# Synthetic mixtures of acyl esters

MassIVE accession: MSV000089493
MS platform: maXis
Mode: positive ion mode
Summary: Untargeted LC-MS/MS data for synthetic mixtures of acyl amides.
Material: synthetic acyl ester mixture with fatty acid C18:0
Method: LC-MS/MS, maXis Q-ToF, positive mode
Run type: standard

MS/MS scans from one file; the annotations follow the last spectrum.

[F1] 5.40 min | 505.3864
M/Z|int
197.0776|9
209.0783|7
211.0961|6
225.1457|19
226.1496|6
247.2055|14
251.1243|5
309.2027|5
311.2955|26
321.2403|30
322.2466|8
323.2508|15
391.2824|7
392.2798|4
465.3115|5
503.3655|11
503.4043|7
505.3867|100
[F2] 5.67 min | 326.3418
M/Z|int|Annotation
284.2950|51|C18H38NO+
285.2978|11|
324.3265|4|
326.3418|100|C21H44NO+ precursor
[F3] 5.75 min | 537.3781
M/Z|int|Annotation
155.0684|7|C6H12NaO3+
177.0870|2|
179.1029|2|
181.0831|2|C8H14NaO3+
211.0936|4|C9H16NaO4+
237.1092|2|C11H18NaO4+
267.1570|3|C13H24NaO4+
269.1352|30|C12H22NaO5+
270.1405|4|
321.1642|2|
331.2213|2|
405.2976|29|C23H42NaO4+
406.3037|6|
407.3002|2|
495.2989|2|
534.4196|8|
535.4007|17|
537.3762|100|C29H54NaO7+ precursor
[F4] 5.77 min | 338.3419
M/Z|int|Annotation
149.1320|37|C11H17+
153.1275|12|C10H17O+
156.1377|14|C9H18NO+
163.1480|23|C12H19+
167.1426|10|C11H19O+
170.1534|12|C10H20NO+
177.1633|10|C13H21+
184.1691|9|C11H22NO+
191.1797|8|
198.1854|9|C12H24NO+
205.1944|6|
212.2012|7|C13H26NO+
284.2953|6|C18H38NO+
296.2950|11|C19H38NO+
296.3312|12|C20H42N+
303.3037|24|C22H39+
321.3168|21|
338.3418|100|C22H44NO+ precursor
[F5] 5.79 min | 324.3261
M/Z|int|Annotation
149.1300|1|
156.1394|1|
170.1529|1|C10H20NO+
284.2950|2|C18H38NO+
324.3261|100|C21H42NO+ precursor
[F6] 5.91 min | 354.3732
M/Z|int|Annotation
158.1536|1|C9H20NO+
172.1689|1|
284.2950|27|C18H38NO+
285.2984|6|
352.3577|1|
354.3733|100|C23H48NO+ precursor
[F7] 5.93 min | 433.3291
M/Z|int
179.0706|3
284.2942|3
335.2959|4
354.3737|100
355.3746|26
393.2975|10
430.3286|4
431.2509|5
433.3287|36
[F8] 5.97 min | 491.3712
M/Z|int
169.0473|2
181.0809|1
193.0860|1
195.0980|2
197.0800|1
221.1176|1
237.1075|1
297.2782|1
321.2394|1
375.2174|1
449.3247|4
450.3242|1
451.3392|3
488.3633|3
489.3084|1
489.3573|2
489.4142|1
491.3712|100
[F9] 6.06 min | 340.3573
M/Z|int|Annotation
156.1384|1|
256.2631|1|
273.2092|1|
284.2956|18|C18H38NO+
285.2991|3|
298.3105|4|C19H40NO+
299.3107|1|
300.0602|1|
312.3263|1|C20H42NO+
338.3415|16|
340.3574|100|C22H46NO+ precursor
[F10] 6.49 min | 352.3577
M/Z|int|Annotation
156.1382|1|C9H18NO+
294.3148|1|
312.3266|19|C20H42NO+
313.3294|3|
352.3578|100|C23H46NO+ precursor
[F11] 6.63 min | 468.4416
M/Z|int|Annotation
163.1480|3|
170.1525|5|
181.0845|4|
184.1688|100|C11H22NO+
185.1707|11|
195.0973|4|
195.1749|5|C13H23O+
198.1854|9|C12H24NO+
202.1793|22|C11H24NO2+
209.0787|5|
212.2001|15|C13H26NO+
324.3271|32|C21H42NO+
325.3273|7|
[F12] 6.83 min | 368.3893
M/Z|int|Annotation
284.2943|12|C18H38NO+
326.3424|100|C21H44NO+
327.3456|25|
366.3723|9|
368.3891|91|C24H50NO+ precursor
[F13] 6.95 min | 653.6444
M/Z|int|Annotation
245.1533|4|
285.2790|100|C18H37O2+
286.2823|18|
303.2887|16|C18H39O3+
304.2942|4|
355.2638|10|
397.3130|6|
650.4688|5|
651.4858|4|
[F14] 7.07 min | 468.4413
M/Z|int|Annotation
149.1315|24|C11H17+
167.1425|25|C11H19O+
168.1454|3|
170.1543|4|
184.1694|100|C11H22NO+
185.1725|11|
200.2010|5|C12H26NO+
202.1803|13|C11H24NO2+
209.0788|3|
[F15] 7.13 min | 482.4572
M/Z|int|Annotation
153.1266|4|C10H17O+
163.1483|14|C12H19+
181.1580|12|C12H21O+
198.1850|100|C12H24NO+
199.1884|13|
216.1950|15|C12H26NO2+
[F16] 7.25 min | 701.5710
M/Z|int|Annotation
159.1140|8|
209.1353|5|
213.1619|9|
227.1454|8|
227.1786|9|C17H23+
245.1541|17|C16H21O2+
246.1564|5|
319.2426|12|C24H31+
337.2515|37|C24H33O+
338.2568|8|
355.2632|44|C24H35O2+
356.2686|10|
363.3262|5|C24H43O2+
397.3102|100|C27H41O2+
398.3144|29|
411.3256|34|C28H43O2+
412.3281|10|
415.3215|8|C27H43O3+
[F17] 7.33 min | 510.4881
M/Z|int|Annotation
156.1357|3|
170.1537|4|
212.1999|4|
226.2161|100|C14H28NO+
227.2191|15|
240.2319|10|C15H30NO+
244.2276|21|C14H30NO2+
245.2300|3|
248.1649|48|
249.1682|9|
254.2470|23|C16H32NO+
272.2563|4|
282.2810|7|
329.2433|5|
398.1888|7|
[F18] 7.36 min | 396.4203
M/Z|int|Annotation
284.2948|4|C18H38NO+
285.2990|1|
340.3575|15|C22H46NO+
341.3604|4|
342.3635|1|
396.4200|100|C26H54NO+ precursor
[F19] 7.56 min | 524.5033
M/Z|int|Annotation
156.1395|4|
170.1528|3|
184.1697|4|
240.2317|100|C15H30NO+
241.2332|12|
251.2357|3|
254.2439|5|
258.2428|22|C15H32NO2+
259.2468|4|
268.2640|8|C17H34NO+
286.2725|3|
329.2467|5|
[F20] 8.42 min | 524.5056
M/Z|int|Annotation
240.2326|100|C15H30NO+
241.2354|16|
258.2427|15|C15H32NO2+
522.5996|7|

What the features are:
F1 (505.3864): Unknown.
F2 (326.3418): C21H44NO+; most likely C21H43NO as [M+H]+. No structure assigned. Likely class: Fatty Acyls.
Structure candidates for C21H43NO [M+H]+, most likely first: N-propan-2-yloctadecanamide, CCCCCCCCCCCCCCCCCC(=O)NC(C)C, p=0.33; 16-methyl-N-propan-2-ylheptadecanamide, CC(C)CCCCCCCCCCCCCCC(=O)NC(C)C, p=0.03; not listed, p=0.64
F3 (537.3781): C29H54NaO7+; most likely C29H54O7 as [M+Na]+. No structure assigned.
F4 (338.3419): Composition C22H44NO+; not identified further.
F5 (324.3261): Composition C21H42NO+; not identified further.
Structure candidates for C21H41NO [M+H]+, most likely first: 1-piperidin-1-ylhexadecan-1-one, CCCCCCCCCCCCCCCC(=O)N1CCCCC1, p=0.10; N-prop-2-enyloctadecanamide, C=CCNC(=O)CCCCCCCCCCCCCCCCC, p=0.05; N-propyloctadec-9-enamide, CCCCCCCCC=CCCCCCCCC(=O)NCCC, p=0.04; not listed, p=0.81
F6 (354.3732): Composition C23H48NO+; not identified further. May be an in-source fragment of F7.
F7 (433.3291): Unknown.
F8 (491.3712): Unknown.
F9 (340.3573): C22H46NO+; most likely C22H45NO as [M+H]+. No structure assigned.
F10 (352.3577): Composition C23H46NO+; not identified further.
F11 (468.4416): C29H58NO3+; most likely C29H57NO3 as [M+H]+. No structure assigned.
Structure candidates for C29H57NO3 [M+H]+, most likely first: CCCCCCCCCCCCCCCCCC(=O)NCCCCCCCCCCC(=O)O (in silico), p=0.13; [6-(2-methylbutylamino)-6-oxohexyl] octadecanoate, CCCCCCCCCCCCCCCCCC(=O)OCCCCCC(=O)NCC(C)CC, p=0.04; 2-(octadecanoylamino)undecanoic acid, CCCCCCCCCCCCCCCCCC(=O)NC(CCCCCCCCC)C(=O)O, p=0.03; not listed, p=0.80
F12 (368.3893): C24H50NO+; most likely C24H49NO as [M+H]+. No structure assigned.
F13 (653.6444): Composition C42H85O4+; not identified further.
F14 (468.4413): Composition C29H58NO3+; not identified further. Likely class: Fatty Acyls.
F15 (482.4572): Composition C30H60NO3+; not identified further.
F16 (701.5710): [M+H]+ of C44H76O6: CCCCCCCCC=CCCCCCCCCCC(=O)OC1CCC2(C)C(C1)CC(O)C1C2CC(O)C2(C)C(C(C)CCC(=O)O)CCC12, or an isomer much like it.
F17 (510.4881): Composition C32H64NO3+; not identified further. Likely class: Fatty Acyls.
F18 (396.4203): C26H54NO+; most likely C26H53NO as [M+H]+. No structure assigned. Likely class: Fatty Acyls.
Structure candidates for C26H53NO [M+H]+, most likely first: N,N-dibutyloctadecanamide, CCCCCCCCCCCCCCCCCC(=O)N(CCCC)CCCC, p=0.09; N,N-bis(2-methylpropyl)octadecanamide, CCCCCCCCCCCCCCCCCC(=O)N(CC(C)C)CC(C)C, p=0.03; not listed, p=0.88
F19 (524.5033): C33H66NO3+; most likely C33H65NO3 as [M+H]+. No structure assigned. Likely class: Fatty Acyls.
Structure candidates for C33H65NO3 [M+H]+, most likely first: CCCCCCCCCCCCCCCCCC(=O)NCCCCCCCCCCCCCCC(=O)O (in silico), p=0.11; CCCCCCCCCCCCCCCCCC(=O)OCCCCCCCCCC(=O)NCCCCC (in silico), p=0.03; not listed, p=0.86
F20 (524.5056): C33H66NO3+; most likely C33H65NO3 as [M+H]+. No structure assigned. Likely class: Fatty Acyls.
Structure candidates for C33H65NO3 [M+H]+, most likely first: CCCCCCCCCCCCCCCCCC(=O)NCCCCCCCCCCCCCCC(=O)O (in silico), p=0.11; CCCCCCCCCCCCCCCCCC(=O)OCCCCCCCCCC(=O)NCCCCC (in silico), p=0.03; not listed, p=0.86
